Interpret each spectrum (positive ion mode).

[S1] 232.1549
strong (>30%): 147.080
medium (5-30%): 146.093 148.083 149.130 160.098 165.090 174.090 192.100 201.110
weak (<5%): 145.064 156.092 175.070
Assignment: The ion is C11H22NO4+. RT 5.7 min.
Peaks:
147.080: C10H11O+ (loss of CH11NO3)
165.090: C10H13O2+ (loss of CH9NO2)

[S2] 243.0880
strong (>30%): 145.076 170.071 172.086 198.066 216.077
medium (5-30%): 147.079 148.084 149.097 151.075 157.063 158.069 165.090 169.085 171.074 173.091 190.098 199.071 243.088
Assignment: [M+H]+ of C12H10N4O2. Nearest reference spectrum lumichrome, Cc1cc2nc3nc(O)nc(O)c3nc2cc1C; the fit is partial, so an isomer is as likely. Belongs to Organoheterocyclic compounds / Pteridines and derivatives. RT 4.1 min.
Peaks:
145.076: C9H9N2+ (loss of C3H2N2O2)
157.063: C9H7N3+•
170.071: C10H8N3+ (loss of C2H3NO2)
172.086: C10H10N3+ (loss of C2HNO2)
198.066: C11H8N3O+ (loss of CH3NO)
216.077: C11H10N3O2+ (loss of HCN)
243.088: C12H11N4O2+ precursor

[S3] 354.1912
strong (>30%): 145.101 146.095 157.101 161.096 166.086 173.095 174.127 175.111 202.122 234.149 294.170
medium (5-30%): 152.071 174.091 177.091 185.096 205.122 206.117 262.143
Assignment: Ion C18H28NO6+, likely [M+H]+ of C18H27NO6; structure open. Class: Carboxylic acids and derivatives. RT 4.5 min.
Peaks:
145.101: C11H13+
146.095: C10H12N+
152.071: C8H10NO2+
157.101: C12H13+
161.096: C11H13O+
166.086: C9H12NO2+
173.095: C12H13O+
174.091: C11H12NO+
174.127: C12H16N+
175.111: C12H15O+
177.091: C11H13O2+
185.096: C13H13O+
202.122: C13H16NO+
205.122: C13H17O2+
206.117: C12H16NO2+
234.149: C14H20NO2+
262.143: C15H20NO3+ (loss of C3H8O3)
294.170: C16H24NO4+ (loss of C2H4O2)

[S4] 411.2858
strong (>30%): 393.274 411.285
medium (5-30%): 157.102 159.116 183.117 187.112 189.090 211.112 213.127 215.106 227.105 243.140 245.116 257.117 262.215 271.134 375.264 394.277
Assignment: The ion is C22H39N2O5+. RT 5.4 min.
Possible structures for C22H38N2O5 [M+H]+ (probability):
O=C(O)CCCCCCC1C(=O)NC(=O)N1CCC(O)CCCC1CCCCC1 (0.10)
other (0.90)
Peaks:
159.116: C12H15+
183.117: C14H15+
189.090: C12H13O2+
211.112: C15H15O+
213.127: C15H17O+
215.106: C14H15O2+
262.215: C17H28NO+
375.264: C22H35N2O3+ (loss of 2 H2O)
393.274: C22H37N2O4+ (loss of H2O)
411.285: C22H39N2O5+ precursor

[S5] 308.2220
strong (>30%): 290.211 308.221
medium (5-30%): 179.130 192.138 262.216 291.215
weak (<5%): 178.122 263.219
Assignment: Ion C18H30NO3+, likely [M+H]+ of C18H29NO3; structure open. RT 5.2 min.
Possible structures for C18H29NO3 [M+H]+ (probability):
1-hydroxy-12-(5-hydroxy-6-methylpyridin-2-yl)dodecan-6-one, Cc1nc(CCCCCCC(=O)CCCCCO)ccc1O (0.06)
12-(4-hydroxyanilino)dodecanoic acid, O=C(O)CCCCCCCCCCCNc1ccc(O)cc1 (0.04)
O=C(O)CC1(CN2CC3(CCCCC3)CC2=O)CCCCC1 (0.03)
other (0.87)
Peaks:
178.122: C11H16NO+
179.130: C11H17NO+•
192.138: C12H18NO+
262.216: C17H28NO+ (loss of CH2O2)
290.211: C18H28NO2+ (loss of H2O)
308.221: C18H30NO3+ precursor

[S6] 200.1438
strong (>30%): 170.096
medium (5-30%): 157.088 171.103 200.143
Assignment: Ion C14H18N+, likely [M+H]+ of C14H17N; structure open. Class: Quinolines and derivatives. RT 4.2 min.
Peaks:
157.088: C11H11N+•
170.096: C12H12N+ (loss of C2H6)
171.103: C12H13N+•
200.143: C14H18N+ precursor

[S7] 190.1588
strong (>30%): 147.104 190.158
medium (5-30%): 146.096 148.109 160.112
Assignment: Ion C13H20N+, likely [M+H]+ of C13H19N; structure open. RT 3.5 min.
Possible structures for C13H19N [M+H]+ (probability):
2-butyl-5,6,7,8-tetrahydroquinoline, CCCCc1ccc2c(n1)CCCC2 (0.11)
other (0.89)
Peaks:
146.096: C10H12N+ (loss of C3H8)
147.104: C10H13N+•
160.112: C11H14N+ (loss of C2H6)
190.158: C13H20N+ precursor

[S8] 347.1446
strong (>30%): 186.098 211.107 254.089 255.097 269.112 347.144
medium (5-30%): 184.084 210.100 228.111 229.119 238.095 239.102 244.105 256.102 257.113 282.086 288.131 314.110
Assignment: Ion C14H23N2O8+, likely [M+H]+ of C14H22N2O8; structure open. Class: Carboxylic acids and derivatives. RT 0.9 min.
Peaks:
184.084: C8H12N2O3+•
210.100: C10H14N2O3+•
211.107: C10H15N2O3+
228.111: C10H16N2O4+•
229.119: C10H17N2O4+
238.095: C11H14N2O4+•
239.102: C11H15N2O4+
244.105: C10H16N2O5+•
254.089: C11H14N2O5+•
255.097: C11H15N2O5+ (loss of C3H8O3)
257.113: C11H17N2O5+ (loss of C3H6O3)
269.112: C12H17N2O5+ (loss of C2H6O3)
288.131: C12H20N2O6+•
314.110: C13H18N2O7+•
347.144: C14H23N2O8+ precursor

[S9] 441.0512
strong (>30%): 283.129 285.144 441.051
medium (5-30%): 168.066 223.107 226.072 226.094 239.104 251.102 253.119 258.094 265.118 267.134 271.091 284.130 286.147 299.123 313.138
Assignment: No confident match or formula. RT 2.0 min.

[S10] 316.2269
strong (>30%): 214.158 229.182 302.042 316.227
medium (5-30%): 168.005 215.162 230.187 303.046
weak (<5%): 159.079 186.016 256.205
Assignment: No annotation. RT 5.1 min.

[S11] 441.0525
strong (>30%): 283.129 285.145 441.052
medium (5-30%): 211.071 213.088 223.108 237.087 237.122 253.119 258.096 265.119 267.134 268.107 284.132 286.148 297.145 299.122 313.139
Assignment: Not annotated. RT 2.0 min.

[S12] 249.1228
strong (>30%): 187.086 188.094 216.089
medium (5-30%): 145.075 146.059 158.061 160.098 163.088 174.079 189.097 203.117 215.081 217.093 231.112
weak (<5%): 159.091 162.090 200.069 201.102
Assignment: Ion C13H17N2O3+, likely [M+H]+ of C13H16N2O3; structure open. RT 2.1 min.
Possible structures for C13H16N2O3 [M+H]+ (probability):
Cc1c(CO)c2c(n1C)C(=O)C=C(N(C)C)C2=O (0.18)
other (0.82)
Peaks:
145.075: C9H9N2+
146.059: C9H8NO+
159.091: C10H11N2+ (loss of C3H6O3)
174.079: C10H10N2O+•
187.086: C11H11N2O+ (loss of C2H6O2)
188.094: C11H12N2O+•
200.069: C12H10NO2+ (loss of CH7NO)
201.102: C12H13N2O+ (loss of CH4O2)
203.117: C12H15N2O+ (loss of CH2O2)
215.081: C12H11N2O2+ (loss of CH6O)
216.089: C12H12N2O2+•
231.112: C13H15N2O2+ (loss of H2O)

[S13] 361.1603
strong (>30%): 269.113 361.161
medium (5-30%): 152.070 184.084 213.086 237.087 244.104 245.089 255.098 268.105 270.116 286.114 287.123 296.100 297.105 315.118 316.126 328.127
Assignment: Ion C15H25N2O8+, likely [M+H]+ of C15H24N2O8; structure open. Class: Carboxylic acids and derivatives. RT 1.0 min.
Peaks:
152.070: C8H10NO2+
184.084: C8H12N2O3+•
213.086: C9H13N2O4+
244.104: C10H16N2O5+•
268.105: C12H16N2O5+•
269.113: C12H17N2O5+ (loss of C3H8O3)
287.123: C12H19N2O6+ (loss of C3H6O2)
296.100: C13H16N2O6+•
315.118: C13H19N2O7+ (loss of C2H6O)
328.127: C14H20N2O7+•
361.161: C15H25N2O8+ precursor

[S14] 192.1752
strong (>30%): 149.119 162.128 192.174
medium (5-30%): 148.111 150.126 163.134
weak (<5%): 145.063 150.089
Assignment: The ion is C13H22N+. RT 5.0 min.
Peaks:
148.111: C10H14N+ (loss of C3H8)
149.119: C10H15N+•
162.128: C11H16N+ (loss of C2H6)
163.134: C11H17N+•
192.174: C13H22N+ precursor

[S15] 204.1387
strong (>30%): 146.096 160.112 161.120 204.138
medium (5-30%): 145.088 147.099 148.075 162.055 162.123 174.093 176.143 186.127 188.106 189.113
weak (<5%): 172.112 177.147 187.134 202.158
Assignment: Ion C13H18NO+, likely [M+H]+ of C13H17NO; structure open. RT 3.3 min.
Peaks:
145.088: C10H11N+•
146.096: C10H12N+ (loss of C3H6O)
148.075: C9H10NO+ (loss of C4H8)
160.112: C11H14N+ (loss of C2H4O)
161.120: C11H15N+•
172.112: C12H14N+ (loss of CH4O)
176.143: C12H18N+ (loss of CO)
186.127: C13H16N+ (loss of H2O)
188.106: C12H14NO+ (loss of CH4)
204.138: C13H18NO+ precursor

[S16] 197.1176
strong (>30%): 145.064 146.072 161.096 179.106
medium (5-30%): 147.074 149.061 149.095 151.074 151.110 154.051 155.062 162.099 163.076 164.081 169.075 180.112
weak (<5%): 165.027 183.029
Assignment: Ion C11H17O3+, likely [M+H]+ of C11H16O3; structure open. RT 3.9 min.
Peaks:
145.064: C10H9O+ (loss of CH8O2)
146.072: C10H10O+•
149.095: C10H13O+ (loss of CH4O2)
151.074: C9H11O2+ (loss of C2H6O)
151.110: C10H15O+ (loss of CH2O2)
161.096: C11H13O+ (loss of 2 H2O)
163.076: C10H11O2+ (loss of CH6O)
179.106: C11H15O2+ (loss of H2O)

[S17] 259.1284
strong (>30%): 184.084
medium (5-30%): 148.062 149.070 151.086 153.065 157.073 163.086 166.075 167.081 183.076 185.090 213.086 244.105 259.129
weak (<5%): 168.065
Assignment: Ion C11H19N2O5+, likely [M+H]+ of C11H18N2O5; structure open. RT 0.9 min.
Peaks:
149.070: C8H9N2O+
151.086: C8H11N2O+
153.065: C7H9N2O2+
163.086: C9H11N2O+ (loss of C2H8O4)
167.081: C8H11N2O2+ (loss of C3H8O3)
168.065: C8H10NO3+ (loss of C3H9NO2)
183.076: C8H11N2O3+ (loss of C3H8O2)
184.084: C8H12N2O3+•
213.086: C9H13N2O4+ (loss of C2H6O)
244.105: C10H16N2O5+•
259.129: C11H19N2O5+ precursor

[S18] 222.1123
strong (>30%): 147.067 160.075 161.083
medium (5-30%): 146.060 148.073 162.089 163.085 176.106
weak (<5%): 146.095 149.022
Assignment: Ion C12H16NO3+, likely [M+H]+ of C12H15NO3; structure open. RT 1.8 min.
Peaks:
146.060: C9H8NO+ (loss of C3H8O2)
146.095: C10H12N+ (loss of C2H4O3)
147.067: C9H9NO+•
160.075: C10H10NO+ (loss of C2H6O2)
161.083: C10H11NO+•
176.106: C11H14NO+ (loss of CH2O2)

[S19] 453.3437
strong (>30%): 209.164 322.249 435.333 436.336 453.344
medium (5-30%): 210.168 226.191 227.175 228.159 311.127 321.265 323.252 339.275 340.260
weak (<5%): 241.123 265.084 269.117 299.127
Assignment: The ion is C24H45N4O4+. RT 3.4 min.
Peaks:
209.164: C12H21N2O+
226.191: C12H24N3O+
227.175: C12H23N2O2+
228.159: C12H22NO3+
339.275: C18H35N4O2+
435.333: C24H43N4O3+ (loss of H2O)
453.344: C24H45N4O4+ precursor

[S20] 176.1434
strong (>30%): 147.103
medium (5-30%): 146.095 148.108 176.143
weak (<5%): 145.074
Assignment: The ion is C12H18N+. RT 2.6 min.
Peaks:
146.095: C10H12N+ (loss of C2H6)
147.103: C10H13N+•
176.143: C12H18N+ precursor

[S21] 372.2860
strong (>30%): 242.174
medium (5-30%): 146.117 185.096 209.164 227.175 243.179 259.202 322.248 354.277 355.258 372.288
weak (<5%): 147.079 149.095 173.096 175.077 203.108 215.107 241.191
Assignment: Ion C19H38N3O4+, likely [M+H]+ of C19H37N3O4; structure open. RT 3.2 min.
Peaks:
146.117: C7H16NO2+
147.079: C10H11O+
149.095: C10H13O+
173.096: C12H13O+
185.096: C13H13O+
209.164: C12H21N2O+
227.175: C12H23N2O2+
241.191: C13H25N2O2+
242.174: C13H24NO3+
259.202: C13H27N2O3+
322.248: C18H32N3O2+ (loss of CH6O2)
355.258: C19H35N2O4+ (loss of NH3)
372.288: C19H38N3O4+ precursor

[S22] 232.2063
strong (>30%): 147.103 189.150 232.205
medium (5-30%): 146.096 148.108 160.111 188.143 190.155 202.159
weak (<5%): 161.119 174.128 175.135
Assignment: Ion C16H26N+, likely [M+H]+ of C16H25N; structure open. RT 5.9 min.
Peaks:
146.096: C10H12N+ (loss of C6H14)
147.103: C10H13N+•
160.111: C11H14N+ (loss of C5H12)
174.128: C12H16N+ (loss of C4H10)
188.143: C13H18N+ (loss of C3H8)
189.150: C13H19N+•
202.159: C14H20N+ (loss of C2H6)
232.205: C16H26N+ precursor

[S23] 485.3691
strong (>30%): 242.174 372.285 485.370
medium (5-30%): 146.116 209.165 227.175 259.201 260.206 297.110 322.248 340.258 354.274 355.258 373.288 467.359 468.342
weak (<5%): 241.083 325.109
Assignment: Ion C25H49N4O5+, likely [M+H]+ of C25H48N4O5; structure open. RT 3.6 min.
Possible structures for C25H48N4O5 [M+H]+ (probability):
COC(=O)CCCCCNC(=O)CCCCCNC(=O)CCCCCNC(=O)CCCCCN (in silico) (0.21)
other (0.79)
Peaks:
146.116: C7H16NO2+
209.165: C12H21N2O+
227.175: C12H23N2O2+
242.174: C13H24NO3+
259.201: C13H27N2O3+
322.248: C18H32N3O2+
340.258: C18H34N3O3+
354.274: C19H36N3O3+
355.258: C19H35N2O4+
372.285: C19H38N3O4+
467.359: C25H47N4O4+ (loss of H2O)
468.342: C25H46N3O5+ (loss of NH3)
485.370: C25H49N4O5+ precursor

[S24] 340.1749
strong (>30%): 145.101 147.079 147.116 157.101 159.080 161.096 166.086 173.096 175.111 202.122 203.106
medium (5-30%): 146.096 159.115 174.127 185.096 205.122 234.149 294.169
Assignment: Ion C17H26NO6+, likely [M+H]+ of C17H25NO6; structure open. Class: Carboxylic acids and derivatives. RT 4.1 min.
Peaks:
145.101: C11H13+
146.096: C10H12N+
147.079: C10H11O+
147.116: C11H15+
157.101: C12H13+
159.080: C11H11O+
159.115: C12H15+
161.096: C11H13O+
166.086: C9H12NO2+
173.096: C12H13O+
174.127: C12H16N+
175.111: C12H15O+
185.096: C13H13O+
202.122: C13H16NO+
203.106: C13H15O2+
205.122: C13H17O2+
234.149: C14H20NO2+
294.169: C16H24NO4+ (loss of CH2O2)

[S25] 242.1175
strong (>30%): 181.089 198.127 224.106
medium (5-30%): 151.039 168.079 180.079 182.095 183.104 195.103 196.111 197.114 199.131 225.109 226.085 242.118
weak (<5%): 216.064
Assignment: Ion C15H16NO2+, likely [M+H]+ of C15H15NO2; structure open. RT 2.9 min.
Peaks:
168.079: C12H10N+ (loss of C3H6O2)
181.089: C13H11N+•
182.095: C13H12N+ (loss of C2H4O2)
183.104: C13H13N+•
196.111: C14H14N+ (loss of CH2O2)
198.127: C14H16N+ (loss of CO2)
224.106: C15H14NO+ (loss of H2O)
226.085: C14H12NO2+ (loss of CH4)
242.118: C15H16NO2+ precursor

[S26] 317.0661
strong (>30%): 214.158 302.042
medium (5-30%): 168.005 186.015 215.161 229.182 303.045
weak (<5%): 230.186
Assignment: The ion is C16H13O7+. Class: Flavonoids. RT 5.1 min.
Peaks:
302.042: C15H10O7+•

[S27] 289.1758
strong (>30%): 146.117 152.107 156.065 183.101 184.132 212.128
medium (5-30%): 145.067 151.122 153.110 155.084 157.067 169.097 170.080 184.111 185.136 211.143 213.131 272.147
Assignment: Ion C13H25N2O5+, likely [M+H]+ of C13H24N2O5; structure open. Class: Carboxylic acids and derivatives. RT 3.3 min.
Peaks:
146.117: C7H16NO2+
151.122: C9H15N2+
152.107: C9H14NO+
156.065: C7H10NO3+
169.097: C8H13N2O2+
170.080: C8H12NO3+
183.101: C10H15O3+
184.132: C10H18NO2+
211.143: C11H19N2O2+ (loss of C2H6O3)
212.128: C11H18NO3+ (loss of C2H7NO2)

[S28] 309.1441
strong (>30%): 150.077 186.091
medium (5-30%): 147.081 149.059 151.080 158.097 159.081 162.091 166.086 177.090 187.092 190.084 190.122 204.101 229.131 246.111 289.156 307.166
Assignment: Unassigned. RT 2.7 min.

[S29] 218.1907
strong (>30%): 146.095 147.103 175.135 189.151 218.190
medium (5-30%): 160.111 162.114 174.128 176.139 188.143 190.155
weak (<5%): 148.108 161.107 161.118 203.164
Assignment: Ion C15H24N+, likely [M+H]+ of C15H23N; structure open. RT 5.1 min.
Peaks:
146.095: C10H12N+ (loss of C5H12)
147.103: C10H13N+•
160.111: C11H14N+ (loss of C4H10)
174.128: C12H16N+ (loss of C3H8)
175.135: C12H17N+•
188.143: C13H18N+ (loss of C2H6)
189.151: C13H19N+•
218.190: C15H24N+ precursor

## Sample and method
Organism or sample type: Synechococcus sp.
MS platform: maXis
Run details: material: seawater DOM plus 45 ug algae extract (high algae proportion); method: positive mode, MS2, maXis; extract: PPL solid phase extract in 50% methanol
Project: DOM LCMS Interlab Ring Trial - Lab 10
